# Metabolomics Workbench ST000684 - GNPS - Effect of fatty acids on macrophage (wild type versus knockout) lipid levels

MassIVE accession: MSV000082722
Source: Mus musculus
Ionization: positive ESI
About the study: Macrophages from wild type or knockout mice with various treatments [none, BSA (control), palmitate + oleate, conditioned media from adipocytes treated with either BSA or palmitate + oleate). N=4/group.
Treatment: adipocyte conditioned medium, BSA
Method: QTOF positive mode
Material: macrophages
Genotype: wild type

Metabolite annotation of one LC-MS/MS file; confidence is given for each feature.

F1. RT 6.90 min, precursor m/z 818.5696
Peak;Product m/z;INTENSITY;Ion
1;760.589;28;
2;759.535;10;C45H76O7P+ (loss of C2H5NO)
3;677.551;100;C45H73O4+
4;633.576;7;
5;550.323;2;
6;184.073;48;C5H15NO4P+
Assignment: Ion formula C47H81NO8P+; adduct and structure open. Class: Glycerophospholipids.

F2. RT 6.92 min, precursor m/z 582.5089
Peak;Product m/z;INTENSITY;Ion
1;582.509;26;precursor
2;565.484;10;C35H65O5+ (loss of NH3)
3;547.472;74;C35H63O4+ (loss of H2O + NH3)
4;311.259;100;C19H35O3+
5;237.221;3;
6;219.211;1;
7;135.117;1;
8;121.101;1;
Assignment: Lipid: DG 16:1_16:1 (C35H64O5, [M+NH4]+). Double-bond positions are not determined.

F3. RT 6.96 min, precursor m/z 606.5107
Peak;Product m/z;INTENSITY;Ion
1;589.480;33;C37H65O5+ (loss of NH3)
2;588.562;1;
3;571.469;29;C37H63O4+ (loss of H2O + NH3)
4;546.956;1;
5;361.278;28;
6;360.122;1;
7;339.283;12;
8;337.268;4;
9;313.284;1;
10;311.266;2;
11;311.253;3;
12;287.237;22;C20H31O+
13;285.243;100;C17H33O3+
14;269.226;16;C20H29+
15;245.225;2;
16;233.191;2;
17;229.210;3;
18;213.161;1;
19;211.208;2;
20;203.181;10;
21;199.144;2;
22;189.161;4;
23;185.127;2;
24;175.143;1;
25;171.116;3;
26;147.116;1;
27;133.099;1;
28;131.083;2;
29;119.084;1;
30;111.115;1;
31;109.102;1;
32;95.087;1;
33;67.053;1;
Assignment: Tentative composition C37H68NO5+.

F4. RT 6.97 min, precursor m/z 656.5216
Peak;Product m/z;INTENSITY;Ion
1;656.525;100;precursor
2;639.499;16;C41H67O5+ (loss of NH3)
3;621.486;14;C41H65O4+ (loss of H2O + NH3)
4;591.375;3;
5;385.275;13;C25H37O3+
6;355.288;1;
7;311.257;76;C19H35O3+
8;309.052;2;
9;293.225;5;C22H29+
10;283.241;1;
11;281.020;1;
12;269.229;1;
13;265.193;1;
14;237.222;1;
15;227.178;2;
16;223.147;1;
17;219.214;1;
18;213.162;1;
19;211.144;1;
20;173.130;1;
21;171.115;1;
22;135.117;1;
23;131.086;1;
24;121.101;1;
Assignment: Level 3: DG 16:1_22:6 | C41H66O5 | [M+NH4]+.

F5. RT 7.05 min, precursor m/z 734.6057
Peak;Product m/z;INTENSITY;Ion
1;593.541;100;
2;592.538;16;C34H75NO4P+
3;591.533;10;C38H71O4+
4;549.488;3;
5;184.073;73;C5H15NO4P+
Assignment: Level 3: PC O-33:0 | C41H84NO7P | [M+H]+. Sum composition; the individual chains are not resolved.

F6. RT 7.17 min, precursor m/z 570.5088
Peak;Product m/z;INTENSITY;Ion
1;570.513;43;precursor
2;553.483;8;C34H65O5+ (loss of NH3)
3;535.474;100;C34H63O4+ (loss of H2O + NH3)
4;535.376;1;
5;325.275;4;
6;313.273;18;C19H37O3+
7;311.259;35;C19H35O3+
8;299.258;42;C18H35O3+
9;297.242;12;C18H33O3+
10;285.239;3;
11;225.223;2;
12;135.116;1;
Assignment: diacylglycerol; DG 31:1; C34H64O5; [M+NH4]+.

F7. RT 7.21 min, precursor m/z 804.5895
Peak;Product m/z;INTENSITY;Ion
1;804.591;100;precursor
2;786.571;1;
3;746.608;3;
4;663.569;10;C45H75O3+
5;619.562;3;C40H75O4+
6;605.546;2;C39H73O4+
7;580.532;2;C36H70NO4+
8;579.527;1;
9;538.328;2;C29H49NO6P+
10;417.335;1;C27H45O3+
11;416.291;3;C22H43NO4P+
12;415.320;21;C27H43O3+
13;390.275;8;C20H41NO4P+
14;389.304;6;C25H41O3+
15;388.261;1;
16;184.072;4;C5H15NO4P+
Assignment: Ion formula C47H83NO7P+; adduct and structure open.

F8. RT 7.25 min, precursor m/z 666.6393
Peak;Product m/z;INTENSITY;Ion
1;666.638;100;precursor
2;649.497;1;
3;648.632;1;
4;551.504;13;C35H67O4+
5;311.295;20;C20H39O2+
Assignment: Ion formula C42H84NO4+; adduct and structure open.

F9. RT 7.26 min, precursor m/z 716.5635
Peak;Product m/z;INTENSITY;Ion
1;716.560;100;precursor
2;714.337;1;
3;714.264;1;
4;698.564;1;
5;698.528;1;
6;575.537;13;C38H71O3+
7;575.498;2;
8;476.308;1;
9;462.300;2;C23H45NO6P+
10;450.308;1;
11;436.280;1;
12;406.298;1;
13;404.298;2;
14;390.276;1;
15;378.277;16;
16;367.319;1;C23H43O3+
17;364.262;5;
18;353.304;9;C22H41O3+
19;350.252;1;
20;339.290;28;C21H39O3+
21;327.290;3;C20H39O3+
22;313.271;1;C19H37O3+
23;293.285;1;C20H37O+
24;280.307;1;
25;279.270;1;
26;265.266;1;
27;265.250;1;
Assignment: Likely formula C40H78NO7P ([M+H]+, ion C40H79NO7P+). Class: Glycerophospholipids.

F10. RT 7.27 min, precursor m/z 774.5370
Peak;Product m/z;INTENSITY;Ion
1;774.541;100;precursor
2;772.102;1;
3;772.064;1;
4;756.641;2;
5;731.495;18;C41H73NaO7P+ (loss of C2H5N)
6;651.538;1;
7;633.571;2;
8;633.524;6;
9;632.568;1;
10;631.549;1;
11;611.542;1;
12;605.549;5;
13;463.220;1;
14;307.301;1;
15;185.077;4;
16;184.073;28;
17;164.007;1;C2H8NNaO4P+
18;125.002;1;
Assignment: Ion formula C43H78NNaO7P+; adduct and structure open. Class: Glycerophospholipids. This ion alone may not settle the call.

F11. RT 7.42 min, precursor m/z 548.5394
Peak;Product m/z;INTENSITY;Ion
1;548.538;100;precursor
2;530.528;10;C36H68NO+ (loss of H2O)
3;518.529;2;C35H68NO+ (loss of CH2O)
4;284.293;1;
5;282.280;7;C18H36NO+
6;264.268;53;C18H34N+
7;252.271;5;
8;247.246;1;
Assignment: Ion formula C36H70NO2+; adduct and structure open. Class: Sphingolipids.

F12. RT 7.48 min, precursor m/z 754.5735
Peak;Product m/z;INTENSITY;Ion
1;754.575;100;precursor
2;752.169;1;
3;736.577;1;
4;736.556;1;
5;613.557;15;C41H73O3+
6;514.329;1;
7;486.300;3;C25H45NO6P+
8;466.331;1;
9;392.293;19;
10;391.319;7;C25H43O3+
11;364.264;3;C25H34NO+
12;363.290;31;C23H39O3+
13;332.299;1;
14;307.298;1;C21H39O+
15;294.316;1;
16;271.241;1;
17;205.195;1;
Assignment: Likely formula C43H80NO7P ([M+H]+, ion C43H81NO7P+). Class: Glycerophospholipids.

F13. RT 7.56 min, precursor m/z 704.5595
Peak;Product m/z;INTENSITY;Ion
1;704.559;100;precursor
2;702.306;1;
3;686.540;2;
4;563.537;14;C37H71O3+
5;466.323;1;
6;464.310;1;
7;448.313;1;
8;436.286;3;
9;393.233;1;
10;392.292;23;C20H43NO4P+
11;364.259;2;C18H39NO4P+
12;341.304;5;C21H41O3+
13;313.273;37;C19H37O3+
14;307.299;2;C21H39O+
15;294.318;2;
16;257.247;1;
17;239.238;1;
18;185.074;1;
19;184.073;2;C5H15NO4P+
20;109.105;1;
Assignment: Ion formula C39H79NO7P+; adduct and structure open.

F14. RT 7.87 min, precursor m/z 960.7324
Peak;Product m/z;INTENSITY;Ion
1;960.723;100;precursor
2;942.794;3;
3;942.719;72;C53H100NO12+ (loss of H2O)
4;925.792;1;
5;902.717;4;
6;902.677;2;
7;900.653;1;
8;900.612;1;
9;798.674;1;
10;780.691;1;
11;780.657;2;
12;665.469;2;
13;636.638;3;
14;636.614;4;
15;618.615;63;C41H80NO2+
16;600.615;8;
17;588.611;1;
18;391.281;5;C24H39O4+
19;354.379;1;
20;282.283;1;
21;264.268;7;C18H34N+
22;149.020;1;
Assignment: Best formula C53H101NO13 as [M+H]+; not identified further.

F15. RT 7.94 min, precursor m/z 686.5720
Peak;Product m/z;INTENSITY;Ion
1;686.574;100;precursor
2;669.542;23;C43H73O5+ (loss of NH3)
3;651.535;11;C43H71O4+ (loss of H2O + NH3)
4;391.282;16;C24H39O4+
5;385.272;17;C25H37O3+
6;341.305;95;C21H41O3+
7;311.237;11;C22H31O+
8;293.225;6;C22H29+
9;285.279;2;
10;279.158;5;C16H23O4+
11;269.228;1;
12;267.266;1;
13;227.180;2;
14;223.147;1;
15;215.173;1;
16;213.164;1;
17;211.146;1;
18;205.085;2;
19;201.164;1;
20;171.114;1;
21;167.032;1;
22;149.022;6;C8H5O3+
Assignment: Fragments are those of a diacylglycerol. Mass fits DG 18:0_22:6, C43H72O5, as [M+NH4]+.

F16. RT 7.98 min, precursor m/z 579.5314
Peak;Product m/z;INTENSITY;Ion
1;579.533;56;precursor
2;561.523;42;C37H69O3+ (loss of H2O)
3;339.290;3;
4;311.258;30;C19H35O3+
5;302.147;2;
6;301.141;100;
7;97.101;1;
Assignment: The ion is best explained as C37H71O4+.

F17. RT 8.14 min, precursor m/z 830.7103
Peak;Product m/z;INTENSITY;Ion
1;830.703;93;precursor
2;823.708;2;
3;822.710;4;
4;821.700;2;
5;812.689;2;
6;668.655;100;C42H86NO4+
7;650.642;39;C42H84NO3+
8;632.632;4;C42H82NO2+
9;368.391;1;
10;318.301;1;
11;300.286;2;
12;282.281;3;
13;264.268;1;
14;184.072;3;
Assignment: Likely formula C48H95NO9 ([M+H]+, ion C48H96NO9+).

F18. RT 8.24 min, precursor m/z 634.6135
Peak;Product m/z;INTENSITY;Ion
1;634.612;31;precursor
2;616.602;100;C41H78NO2+ (loss of H2O)
3;598.591;12;C41H76NO+ (loss of 2 H2O)
4;586.593;3;
5;282.280;5;C18H36NO+
6;268.263;1;
7;264.268;36;C18H34N+
8;252.268;3;
9;250.252;8;C17H32N+
Assignment: Head-group and chain ions give ceramide: Cer 18:1;O2/23:1, C41H79NO3, [M+H]+.
